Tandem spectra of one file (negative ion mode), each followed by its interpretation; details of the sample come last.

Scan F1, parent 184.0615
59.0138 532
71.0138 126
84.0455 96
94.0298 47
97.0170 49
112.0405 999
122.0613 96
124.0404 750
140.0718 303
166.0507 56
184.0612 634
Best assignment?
The ion is C8H10NO4-. Collision energy 27.5.
Annotated peaks: 59.0138 C2H3O2-; 71.0138 C3H3O2-; 84.0455 C4H6NO-; 94.0298 C5H4NO- loss of C3H6O3; 112.0405 C5H6NO2- loss of C3H4O2; 122.0613 C7H8NO- loss of CH2O3; 124.0404 C6H6NO2- loss of C2H4O2; 140.0718 C7H10NO2- loss of CO2; 166.0507 C8H8NO3- loss of H2O; 184.0612 C8H10NO4- (precursor)

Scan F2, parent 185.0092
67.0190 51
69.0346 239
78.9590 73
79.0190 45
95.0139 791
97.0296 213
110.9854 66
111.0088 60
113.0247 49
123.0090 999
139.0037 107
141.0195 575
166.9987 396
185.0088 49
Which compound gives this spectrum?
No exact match. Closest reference: 3-dehydroshikimate, O=C(O)C1=CC(=O)C(O)C(O)C1 ([M-H]- 171.0299), shifted by +13.9793 (+O -H2). That gives C7H6O6 ([M-H]-). Treat the relationship as a lead only. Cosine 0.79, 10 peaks. Collision energy 27.5.
Annotated peaks: 67.0190 C4H3O-; 69.0346 C4H5O-; 79.0190 C5H3O-; 95.0139 C5H3O2- loss of C2H2O4; 97.0296 C5H5O2- loss of C2O4; 111.0088 C5H3O3- loss of C2H2O3; 113.0247 C5H5O3- loss of C2O3; 141.0195 C6H5O4- loss of CO2; 185.0088 C7H5O6- (precursor)

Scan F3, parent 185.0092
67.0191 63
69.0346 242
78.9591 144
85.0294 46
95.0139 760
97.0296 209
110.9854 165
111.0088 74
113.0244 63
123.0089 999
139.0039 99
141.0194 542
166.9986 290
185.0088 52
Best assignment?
The ion is C7H5O6-. Collision energy 27.5.
Annotated peaks: 67.0191 C4H3O-; 69.0346 C4H5O-; 85.0294 C4H5O2- loss of C3O4; 95.0139 C5H3O2- loss of C2H2O4; 97.0296 C5H5O2- loss of C2O4; 111.0088 C5H3O3- loss of C2H2O3; 113.0244 C5H5O3- loss of C2O3; 141.0194 C6H5O4- loss of CO2; 185.0088 C7H5O6- (precursor)

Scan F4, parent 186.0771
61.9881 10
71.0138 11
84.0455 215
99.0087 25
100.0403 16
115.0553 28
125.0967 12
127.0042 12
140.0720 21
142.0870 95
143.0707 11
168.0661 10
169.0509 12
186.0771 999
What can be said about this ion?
The ion is C8H12NO4-. Collision energy 27.5.
Annotated peaks: 71.0138 C3H3O2-; 84.0455 C4H6NO-; 99.0087 C4H3O3- loss of C4H9NO; 100.0403 C4H6NO2- loss of C4H6O2; 127.0042 C5H3O4- loss of C3H9N; 140.0720 C7H10NO2- loss of CH2O2; 142.0870 C7H12NO2- loss of CO2; 143.0707 C7H11O3- loss of HNCO; 168.0661 C8H10NO3- loss of H2O; 169.0509 C8H9O4- loss of NH3; 186.0771 C8H12NO4- (precursor)

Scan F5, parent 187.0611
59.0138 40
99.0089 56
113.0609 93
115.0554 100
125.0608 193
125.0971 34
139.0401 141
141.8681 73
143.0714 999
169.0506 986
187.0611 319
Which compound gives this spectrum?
Ion C8H11O5-, likely [M-H]- of C8H12O5; structure open. Collision energy 27.5.
Annotated peaks: 59.0138 C2H3O2-; 99.0089 C4H3O3- loss of C4H8O2; 113.0609 C6H9O2- loss of C2H2O3; 125.0608 C7H9O2- loss of CH2O3; 139.0401 C7H7O3- loss of CH4O2; 143.0714 C7H11O3- loss of CO2; 169.0506 C8H9O4- loss of H2O; 187.0611 C8H11O5- (precursor)

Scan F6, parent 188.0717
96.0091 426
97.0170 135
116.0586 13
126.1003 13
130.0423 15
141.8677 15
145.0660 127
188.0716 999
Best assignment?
The ion is C11H10NO2-. Collision energy 27.5.
Annotated peaks: 96.0091 C4H2NO2- loss of C7H8; 97.0170 C4H3NO2-•; 145.0660 C10H9O- loss of HNCO; 188.0716 C11H10NO2- (precursor)

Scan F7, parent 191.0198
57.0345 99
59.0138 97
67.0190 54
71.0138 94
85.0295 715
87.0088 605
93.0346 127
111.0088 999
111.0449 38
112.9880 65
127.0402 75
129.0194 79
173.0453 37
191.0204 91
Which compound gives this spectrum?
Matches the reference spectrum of Citric acid. Formula C6H8O7, ion [M-H]-, structure C(=O)(O)C(O)(CC(=O)O)CC(=O)O. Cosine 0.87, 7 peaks. Collision energy 27.5.
Annotated peaks: 57.0345 C3H5O-; 59.0138 C2H3O2- acetate or sugar cross-ring ion; 67.0190 C4H3O-; 85.0295 C4H5O2-; 87.0088 C3H3O3-; 111.0088 C5H3O3- loss of CH4O4; 129.0194 C5H5O4- loss of CH2O3; 191.0204 C6H7O7- (precursor)

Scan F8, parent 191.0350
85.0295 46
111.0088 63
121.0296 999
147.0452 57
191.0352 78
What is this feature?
Ion C10H7O4-, likely [M-H]- of C10H8O4; structure open. Collision energy 27.5.
Annotated peaks: 111.0088 C5H3O3- loss of C5H4O; 121.0296 C7H5O2- loss of C3H2O2; 147.0452 C9H7O2- loss of CO2; 191.0352 C10H7O4- (precursor)

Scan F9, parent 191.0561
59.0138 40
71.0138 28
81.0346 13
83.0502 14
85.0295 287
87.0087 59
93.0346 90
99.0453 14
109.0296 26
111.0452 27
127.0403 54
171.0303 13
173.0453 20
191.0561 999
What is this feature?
[M-H]-, C7H12O6, C1C(O)C(O)C(O)CC1(O)C(=O)O, Quinic acid [level 2]. Collision energy 27.5.
Annotated peaks: 59.0138 C2H3O2- acetate or sugar cross-ring ion; 71.0138 C3H3O2-; 81.0346 C5H5O-; 83.0502 C5H7O-; 85.0295 C4H5O2-; 87.0087 C3H3O3-; 93.0346 C6H5O- loss of CH6O5; 99.0453 C5H7O2- loss of C2H4O4; 109.0296 C6H5O2- loss of CH6O4; 111.0452 C6H7O2- loss of CH4O4; 127.0403 C6H7O3- loss of CH2O2 + H2O; 173.0453 C7H9O5- loss of H2O; 191.0561 C7H11O6- (precursor)

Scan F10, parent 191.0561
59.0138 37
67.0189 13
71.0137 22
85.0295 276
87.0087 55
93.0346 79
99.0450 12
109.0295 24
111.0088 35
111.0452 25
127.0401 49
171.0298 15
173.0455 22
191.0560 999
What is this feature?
C7H12O6, seen as [M-H]-. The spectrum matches Quinic acid, O=C(O)C1(O)CC(O)C(O)C(O)C1 (MSI level 2). Collision energy 27.5.
Annotated peaks: 59.0138 C2H3O2- acetate or sugar cross-ring ion; 67.0189 C4H3O-; 71.0137 C3H3O2-; 85.0295 C4H5O2-; 87.0087 C3H3O3-; 93.0346 C6H5O- loss of CH6O5; 99.0450 C5H7O2- loss of C2H4O4; 109.0295 C6H5O2- loss of CH6O4; 111.0452 C6H7O2- loss of CH4O4; 127.0401 C6H7O3- loss of CH2O2 + H2O; 173.0455 C7H9O5- loss of H2O; 191.0560 C7H11O6- (precursor)

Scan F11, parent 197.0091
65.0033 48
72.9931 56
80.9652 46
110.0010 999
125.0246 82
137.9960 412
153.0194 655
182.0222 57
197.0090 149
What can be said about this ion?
Ion C8H5O6-, likely [M-H]- of C8H6O6; structure open. Collision energy 27.5.
Annotated peaks: 65.0033 C4HO-; 72.9931 C2HO3-; 125.0246 C6H5O3- loss of C2O3; 153.0194 C7H5O4- loss of CO2; 197.0090 C8H5O6- (precursor)

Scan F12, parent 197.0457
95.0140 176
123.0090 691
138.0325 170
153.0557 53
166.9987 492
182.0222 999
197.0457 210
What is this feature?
Syringic acid, C9H10O5, [M-H]-, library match (level 2). SMILES COc1cc(C(=O)O)cc(OC)c1O Could also be 2-Hydroxy-3,4-Dimethoxybenzoic Acid (COc1ccc(C(=O)O)c(O)c1OC). Collision energy 27.5.
Annotated peaks: 95.0140 C5H3O2-; 138.0325 C7H6O3-•; 153.0557 C8H9O3- loss of CO2; 182.0222 C8H6O5-•; 197.0457 C9H9O5- (precursor)

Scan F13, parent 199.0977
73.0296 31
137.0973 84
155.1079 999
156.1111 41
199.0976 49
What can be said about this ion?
Ion C10H15O4-, likely [M-H]- of C10H16O4; structure open. Collision energy 27.5.
Annotated peaks: 137.0973 C9H13O- loss of CH2O3; 155.1079 C9H15O2- loss of CO2; 199.0976 C10H15O4- (precursor)
Structure candidates for C10H16O4 [M-H]-, most likely first: 2,7-dimethyloct-4-enedioic acid, CC(CC=CCC(C)C(=O)O)C(=O)O: 11%; 2,6R-Dimethyl-2E-octen-1,8-dioic acid, CC(=CCCC(C)CC(=O)O)C(=O)O: 7%; other: 82%

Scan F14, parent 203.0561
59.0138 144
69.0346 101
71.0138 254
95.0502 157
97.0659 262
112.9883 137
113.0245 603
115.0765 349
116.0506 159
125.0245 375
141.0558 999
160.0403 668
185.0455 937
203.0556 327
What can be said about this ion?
Ion C8H11O6-, likely [M-H]- of C8H12O6; structure open. Collision energy 27.5.
Annotated peaks: 59.0138 C2H3O2-; 69.0346 C4H5O-; 71.0138 C3H3O2-; 95.0502 C6H7O-; 97.0659 C6H9O-; 112.9883 C4HO4- loss of C4H10O2; 113.0245 C5H5O3- loss of C3H6O3; 115.0765 C6H11O2- loss of C2O4; 125.0245 C6H5O3- loss of C2H6O3; 141.0558 C7H9O3- loss of CH2O3; 185.0455 C8H9O5- loss of H2O; 203.0556 C8H11O6- (precursor)
Structure candidates for C8H12O6 [M-H]-, most likely first: pentane-1,3,5-tricarboxylic acid, O=C(O)CCC(CCC(=O)O)C(=O)O: 18%; other: 82%

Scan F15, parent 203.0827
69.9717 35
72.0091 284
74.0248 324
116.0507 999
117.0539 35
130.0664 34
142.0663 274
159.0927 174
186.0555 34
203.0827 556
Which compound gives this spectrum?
[M-H]- of Tryptophan (C11H12N2O2); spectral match. OC(=O)C(N)Cc1c[nH]c2ccccc12. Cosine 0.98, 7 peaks. Collision energy 27.5.
Annotated peaks: 72.0091 C2H2NO2-; 74.0248 C2H4NO2- glycinate; 116.0507 C8H6N- loss of C3H5NO2; 130.0664 C9H8N- loss of C2H3NO2; 142.0663 C10H8N- loss of CH3NO2; 159.0927 C10H11N2- loss of CO2; 186.0555 C11H8NO2- loss of NH3; 203.0827 C11H11N2O2- (precursor)

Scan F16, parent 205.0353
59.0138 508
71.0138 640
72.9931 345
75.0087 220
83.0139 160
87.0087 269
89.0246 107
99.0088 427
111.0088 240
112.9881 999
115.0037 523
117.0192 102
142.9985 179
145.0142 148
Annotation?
The ion is C7H9O7-. Collision energy 27.5.
Annotated peaks: 59.0138 C2H3O2-; 71.0138 C3H3O2-; 72.9931 C2HO3-; 75.0087 C2H3O3-; 83.0139 C4H3O2-; 87.0087 C3H3O3-; 89.0246 C3H5O3-; 99.0088 C4H3O3-; 111.0088 C5H3O3- loss of C2H6O4; 112.9881 C4HO4- loss of C3H8O3; 115.0037 C4H3O4- loss of C3H6O3; 117.0192 C4H5O4- loss of C3H4O3; 142.9985 C5H3O5- loss of C2H6O2; 145.0142 C5H5O5- loss of C2H4O2

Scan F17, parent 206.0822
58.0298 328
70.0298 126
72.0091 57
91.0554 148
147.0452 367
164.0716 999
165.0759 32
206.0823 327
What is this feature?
N-acetylphenylalanine, C11H13NO3, [M-H]-, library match (level 2). SMILES CC(=O)NC(Cc1ccccc1)C(=O)O Isomers are not excluded. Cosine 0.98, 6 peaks. Collision energy 27.5.
Annotated peaks: 58.0298 C2H4NO-; 70.0298 C3H4NO-; 72.0091 C2H2NO2-; 91.0554 C7H7-; 147.0452 C9H7O2- loss of C2H5NO; 164.0716 C9H10NO2- loss of C2H2O; 206.0823 C11H12NO3- (precursor)

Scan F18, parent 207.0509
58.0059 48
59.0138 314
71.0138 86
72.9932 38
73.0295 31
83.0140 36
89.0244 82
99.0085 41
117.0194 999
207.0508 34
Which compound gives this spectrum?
Ion C7H11O7-, likely [M-H]- of C7H12O7; structure open. Collision energy 27.5.
Annotated peaks: 59.0138 C2H3O2-; 71.0138 C3H3O2-; 89.0244 C3H5O3-; 99.0085 C4H3O3-; 117.0194 C4H5O4- loss of C3H6O3; 207.0508 C7H11O7- (precursor)
Structure candidates for C7H12O7 [M-H]-, most likely first: 4-o-methyl-alpha-glucuronic acid, COC1C(C(=O)O)OC(O)C(O)C1O: 13%; 1,2,5,6,7-pentahydroxyheptane-3,4-dione, O=C(C(=O)C(O)C(O)CO)C(O)CO: 7%; 2-Keto-gulonic Acid Methyl Ester, COC(=O)C(=O)C(O)C(O)C(O)CO: 7%; COC(=O)C1(O)OCC(O)C(O)C1O: 6%; other: 67%

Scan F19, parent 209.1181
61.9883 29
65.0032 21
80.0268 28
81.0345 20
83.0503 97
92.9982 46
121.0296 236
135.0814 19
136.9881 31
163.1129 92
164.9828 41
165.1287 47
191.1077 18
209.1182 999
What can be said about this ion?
The ion is C12H17O3-. Collision energy 27.5.
Annotated peaks: 65.0032 C4HO-; 80.0268 C5H4O-•; 81.0345 C5H5O-; 83.0503 C5H7O-; 121.0296 C7H5O2- loss of C5H12O; 135.0814 C9H11O- loss of C3H6O2; 163.1129 C11H15O- loss of CH2O2; 165.1287 C11H17O- loss of CO2; 191.1077 C12H15O2- loss of H2O; 209.1182 C12H17O3- (precursor)

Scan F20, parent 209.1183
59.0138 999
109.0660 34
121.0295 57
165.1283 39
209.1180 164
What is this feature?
Putatively Jasmonic acid (C12H18O3, [M-H]-): CCC=CCC1C(=O)CCC1CC(=O)O. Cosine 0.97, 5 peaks. Collision energy 27.5.
Annotated peaks: 59.0138 C2H3O2- acetate or sugar cross-ring ion; 109.0660 C7H9O-; 165.1283 C11H17O- loss of CO2; 209.1180 C12H17O3- (precursor)

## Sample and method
Organism listed for the study: Toxicodendron succedaneum
MS platform: Q Exactive
Title: Reference metabolome of Toxicodendron succedaneum, several tissues, redundant spectra removed
